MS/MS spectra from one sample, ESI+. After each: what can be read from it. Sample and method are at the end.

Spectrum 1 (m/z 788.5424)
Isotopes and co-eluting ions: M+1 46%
603.5345 64 C39H71O4+
580.5406 6
410.9301 4
184.0732 100
123.1170 7 C9H15+
109.1017 10 C8H13+
106.8805 3
101.1178 3
97.1016 7 C7H13+
95.0859 18 C7H11+
93.0710 4 C7H9+
92.1050 9
92.0997 6
86.0974 4
85.1018 6 C6H13+
83.0863 7 C6H11+
81.0705 23 C6H9+
79.0552 3
74.0001 3
71.0863 10 C5H11+
69.0706 8 C5H9+
67.0595 4
67.0550 12 C5H7+
57.9910 2
57.0707 11 C4H9+
55.0551 4 C4H7+
Call: PS 36:2, C42H78NO10P, [M+H]+; phosphatidylserine by its class-specific fragments. Sum composition; the individual chains are not resolved. Elutes at 168 s. CE 30.

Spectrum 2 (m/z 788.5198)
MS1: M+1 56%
788.5240 15 precursor
647.5029 86
536.5147 13
361.2750 55 C23H37O3+
203.1792 32 C15H23+
184.0730 100 C5H15NO4P+
175.1476 20
157.1016 16 C12H13+
147.1165 31 C11H15+
135.1170 16 C10H15+
133.1015 34 C10H13+
131.0858 29 C10H11+
129.0701 15 C10H9+
121.1016 24 C9H13+
119.0858 55 C9H11+
117.0700 19 C9H9+
109.1016 24 C8H13+
107.0859 38 C8H11+
105.0705 58 C8H9+
95.0861 56 C7H11+
93.0704 65 C7H9+
92.1022 45
91.0548 69 C7H7+
81.0704 51 C6H9+
79.0549 34 C6H7+
69.0707 13 C5H9+
67.0551 55 C5H7+
55.0551 16 C4H7+
Call: The ion is C45H75NO8P+. Likely class: Glycerophospholipids. Elutes at 172 s. CE 30.

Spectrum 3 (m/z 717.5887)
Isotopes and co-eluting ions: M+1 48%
184.0732 100 C5H15NO4P+
125.0003 5 C2H6O4P+
92.1041 3
86.0969 8 C5H12N+
60.0815 2
Call: SM 35:1;O2, C40H81N2O6P, [M+H]+; sphingomyelin by its class-specific fragments. Elutes at 174 s. CE 30.

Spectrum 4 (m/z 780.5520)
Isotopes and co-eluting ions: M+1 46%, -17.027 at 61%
521.5427 4
184.0731 100 C5H15NO4P+
168.1161 3
138.0927 3
124.9999 5 C2H6O4P+
92.1029 7
86.0969 5 C5H12N+
81.1026 3
59.0612 3
Call: PC 36:5, C44H78NO8P, [M+H]+; phosphatidylcholine by its class-specific fragments. Elutes at 166 s. CE 30.

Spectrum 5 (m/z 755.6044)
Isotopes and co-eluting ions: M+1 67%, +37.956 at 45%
610.4141 5
328.7091 4
201.2435 5
198.9037 5
185.0773 6
184.0732 100 C5H15NO4P+
181.1012 5 C14H13+
119.1151 5
98.1107 5
92.1065 14
92.1002 10
86.0972 10 C5H12N+
Call: SM 38:3;O2, C43H83N2O6P, [M+H]+; sphingomyelin by its class-specific fragments. Elutes at 176 s. CE 30.

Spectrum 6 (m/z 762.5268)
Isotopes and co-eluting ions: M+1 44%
577.5185 100 C37H69O4+
184.0739 42
169.0295 9
135.1163 9 C10H15+
131.9054 10
109.1011 14 C8H13+
108.0783 10
97.1016 14 C7H13+
95.0862 21 C7H11+
92.1062 14
92.1002 15
85.8765 9
85.1016 10 C6H13+
83.0860 11 C6H11+
81.0704 11 C6H9+
69.0706 16 C5H9+
57.0707 9 C4H9+
Call: phosphatidylserine; PS 34:1; C40H76NO10P; [M+H]+. Elutes at 166 s. CE 30.

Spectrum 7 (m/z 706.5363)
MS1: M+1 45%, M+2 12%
186.0776 5
185.0768 7
184.0732 100 C5H15NO4P+
124.9999 4
86.0970 8 C5H12N+
Call: [M+H]+ of PC 30:0, C38H76NO8P (rule-based lipid annotation). Elutes at 171 s. CE 30.

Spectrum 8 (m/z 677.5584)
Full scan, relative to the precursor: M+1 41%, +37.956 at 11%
184.0733 100 C5H15NO4P+
124.9999 3
92.1062 3
92.1004 3
86.0970 8 C5H12N+
Call: Lipid: SM 32:0;O2 (C37H77N2O6P, [M+H]+). Elutes at 166 s. CE 30.

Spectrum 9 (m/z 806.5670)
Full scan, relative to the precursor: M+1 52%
184.0732 100 C5H15NO4P+
124.9998 3
86.0971 10 C5H12N+
60.0816 2
Call: [M+H]+ of PC 38:6, C46H80NO8P (rule-based lipid annotation). Elutes at 174 s. CE 30.

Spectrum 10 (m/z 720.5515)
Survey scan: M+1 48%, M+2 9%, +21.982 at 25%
184.0732 100 C5H15NO4P+
124.9998 3
92.1042 3
86.0972 7 C5H12N+
Call: PC 31:0, C39H78NO8P, [M+H]+; phosphatidylcholine by its class-specific fragments. Elutes at 175 s. CE 30.

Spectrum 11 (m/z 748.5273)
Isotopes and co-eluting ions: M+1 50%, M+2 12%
390.2760 15
388.2601 12
361.2735 25 C23H37O3+
359.2577 28
292.3002 14 C20H38N+
185.0770 23
184.0732 100 C5H15NO4P+
145.1012 11 C11H13+
135.1170 11 C10H15+
133.1008 19 C10H13+
131.0854 17 C10H11+
129.0547 11 C6H9O3+
121.1011 15 C9H13+
119.0855 28 C9H11+
117.0704 17 C9H9+
109.1015 17 C8H13+
107.0860 18 C8H11+
105.0702 18 C8H9+
97.0651 11 C6H9O+
95.0860 34 C7H11+
93.0704 33 C7H9+
92.1020 12
91.0547 31 C7H7+
81.0705 35 C6H9+
79.0548 21 C6H7+
69.0706 13 C5H9+
67.0550 30 C5H7+
55.0551 12 C4H7+
Call: The ion is C43H75NO7P+. Likely class: Glycerophospholipids. Elutes at 177 s. CE 30.

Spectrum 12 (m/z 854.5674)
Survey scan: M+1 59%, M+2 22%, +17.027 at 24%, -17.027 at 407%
852.5114 4
747.3196 4
405.6945 3
184.0733 100
146.9382 3
128.8267 3
125.0000 6
92.1033 22
86.0969 9 C5H12N+
69.0038 3
Call: The ion is C48H82NNaO8P+. Likely class: Glycerophospholipids. Another ion of the same compound would help confirm this. Elutes at 169 s. CE 30.

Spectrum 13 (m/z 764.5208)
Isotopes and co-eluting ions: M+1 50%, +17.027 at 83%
623.5021 55
339.2889 7
337.2733 10
184.0732 100 C5H15NO4P+
133.1012 4 C10H13+
131.0857 8 C10H11+
125.0003 4
123.1171 4 C9H15+
121.1012 7 C9H13+
119.0859 9 C9H11+
109.1015 9 C8H13+
107.0860 7 C8H11+
105.0702 7 C8H9+
97.1015 6 C7H13+
95.0862 17 C7H11+
93.0704 11 C7H9+
92.1065 5
92.1006 4
91.0548 15 C7H7+
86.0972 7 C5H12N+
85.1018 4 C6H13+
83.0861 6 C6H11+
81.0705 19 C6H9+
79.0550 14 C6H7+
71.0862 6 C5H11+
69.0706 6 C5H9+
67.0551 12 C5H7+
57.0708 11 C4H9+
Call: The ion is C43H75NO8P+. Likely class: Glycerophospholipids. Elutes at 175 s. CE 30.

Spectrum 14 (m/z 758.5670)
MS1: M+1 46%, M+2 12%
184.0732 100 C5H15NO4P+
124.9999 3
86.0970 8 C5H12N+
Call: [M+H]+ of PC 34:2, C42H80NO8P. Elutes at 175 s. CE 30.

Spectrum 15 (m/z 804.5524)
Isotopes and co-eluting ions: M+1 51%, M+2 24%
184.0732 100 C5H15NO4P+
125.0000 4
92.1009 3
86.0970 6 C5H12N+
Call: [M+H]+ of PC 38:7, C46H78NO8P (rule-based lipid annotation). Elutes at 166 s. CE 30.

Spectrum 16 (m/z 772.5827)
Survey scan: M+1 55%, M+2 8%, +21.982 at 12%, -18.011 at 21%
184.0732 100 C5H15NO4P+
124.9999 3
86.0970 7 C5H12N+
Call: Ion C43H83NO8P+, likely [M+H]+ of C43H82NO8P; structure open. Likely class: Glycerophospholipids. Elutes at 178 s. CE 30.

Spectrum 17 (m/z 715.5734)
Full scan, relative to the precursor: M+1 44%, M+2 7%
184.0732 100 C5H15NO4P+
124.9999 3
92.1011 4
86.0970 8 C5H12N+
Call: Lipid: SM 35:2;O2 (C40H79N2O6P, [M+H]+). Sum composition; the individual chains are not resolved. Elutes at 168 s. CE 30.

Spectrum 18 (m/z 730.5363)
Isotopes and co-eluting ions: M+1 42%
184.0732 100 C5H15NO4P+
124.9998 3
86.0970 7 C5H12N+
Call: phosphatidylcholine; PC 32:2; C40H76NO8P; [M+H]+. Elutes at 167 s. CE 30.

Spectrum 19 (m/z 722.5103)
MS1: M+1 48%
364.2610 70 C18H39NO4P+
361.2744 26 C23H37O3+
359.2578 100 C23H35O3+
266.2837 40
184.0733 48 C5H15NO4P+
159.1172 19 C12H15+
145.1009 24 C11H13+
135.1168 17 C10H15+
133.1011 29 C10H13+
131.0859 49 C10H11+
129.0546 39 C6H9O3+
121.1014 40 C9H13+
119.0857 36 C9H11+
117.0702 36 C9H9+
109.1015 27 C8H13+
107.0858 48 C8H11+
105.0701 38 C8H9+
97.0653 25 C6H9O+
95.0861 59 C7H11+
93.0704 64 C7H9+
92.1042 30
91.0546 59 C7H7+
83.0860 20 C6H11+
81.0705 61 C6H9+
79.0548 65 C6H7+
69.0708 23 C5H9+
67.0550 67 C5H7+
55.0551 17 C4H7+
Call: The ion is C41H73NO7P+. Likely class: Glycerophospholipids. Elutes at 176 s. CE 30.

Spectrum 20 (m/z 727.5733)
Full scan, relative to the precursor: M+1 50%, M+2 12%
211.9895 2
184.0980 2
184.0732 100 C5H15NO4P+
124.9999 2
92.1049 6
86.0970 8 C5H12N+
59.0611 3
Call: SM 36:3;O2, C41H79N2O6P, [M+H]+; sphingomyelin by its class-specific fragments. Sum composition; the individual chains are not resolved. Elutes at 167 s. CE 30.

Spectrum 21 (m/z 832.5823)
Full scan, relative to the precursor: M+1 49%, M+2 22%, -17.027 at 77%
184.0733 100 C5H15NO4P+
124.9999 3
86.0970 10 C5H12N+
Call: Level 3: PC 40:7 | C48H82NO8P | [M+H]+. Elutes at 172 s. CE 30.

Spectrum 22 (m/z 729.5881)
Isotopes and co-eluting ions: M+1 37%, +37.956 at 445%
574.2521 5
371.9761 4
184.0732 100 C5H15NO4P+
95.0380 4
92.1043 18
86.0966 5 C5H12N+
63.9195 3
61.9714 3
52.0169 3
Call: SM 36:2;O2, C41H81N2O6P, [M+H]+; sphingomyelin by its class-specific fragments. Elutes at 177 s. CE 30.

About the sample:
Species: Homo sapiens
Acquired on: Thermo Q Exactive Orbitrap
Method: lipidomics, positive mode
Material: cultured CD34+-derived reticulocytes
Extract: MeOH:MeCN:H2O (5:3:2)
Data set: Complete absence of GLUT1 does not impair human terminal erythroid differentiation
